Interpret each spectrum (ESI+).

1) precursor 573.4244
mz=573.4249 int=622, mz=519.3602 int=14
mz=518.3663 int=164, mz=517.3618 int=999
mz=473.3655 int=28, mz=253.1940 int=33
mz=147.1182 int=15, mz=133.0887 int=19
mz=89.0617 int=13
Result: No annotation. RT = 574 s

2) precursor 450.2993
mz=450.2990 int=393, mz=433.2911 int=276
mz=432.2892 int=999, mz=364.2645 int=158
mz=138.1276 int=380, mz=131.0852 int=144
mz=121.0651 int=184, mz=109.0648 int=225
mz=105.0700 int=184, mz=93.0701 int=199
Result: Composition C29H40NO3+; not identified further. RT = 579 s.
Peak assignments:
- 450.2990 = C29H40NO3+ (precursor)
- 432.2892 = C29H38NO2+ (loss of H2O)
- 364.2645 = C25H34NO+ (loss of C4H6O2)
- 138.1276 = C9H16N+
- 131.0852 = C10H11+
- 121.0651 = C8H9O+
- 109.0648 = C7H9O+
- 105.0700 = C8H9+
- 93.0701 = C7H9+

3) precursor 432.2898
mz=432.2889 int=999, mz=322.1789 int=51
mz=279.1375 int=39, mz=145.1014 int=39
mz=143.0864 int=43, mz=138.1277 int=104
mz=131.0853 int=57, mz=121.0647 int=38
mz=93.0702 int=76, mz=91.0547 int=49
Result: Composition C29H38NO2+; not identified further. Possibly an in-source product of scan 2. RT = 579 s.
Peak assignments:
- 432.2889 = C29H38NO2+ (precursor)
- 322.1789 = C21H24NO2+
- 279.1375 = C19H19O2+
- 145.1014 = C11H13+
- 143.0864 = C11H11+
- 138.1277 = C9H16N+
- 131.0853 = C10H11+
- 121.0647 = C8H9O+
- 93.0702 = C7H9+
- 91.0547 = C7H7+

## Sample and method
Organism: Streptomyces sp. BRA-346
MS platform: ESI-qQTOF Impact II
Medium: TSBY
Method: positive mode UPLC-MS/MS
Extract: ethyl acetate crude extract
Data set: Streptomyces sp. BRA-346 CultureMediaVariation
Keywords: Marine Bacteria, Epoxyketone peptides, Proteasome inhibitors, Lipopeptides, Metabolomics, NP3_MS_Workflow
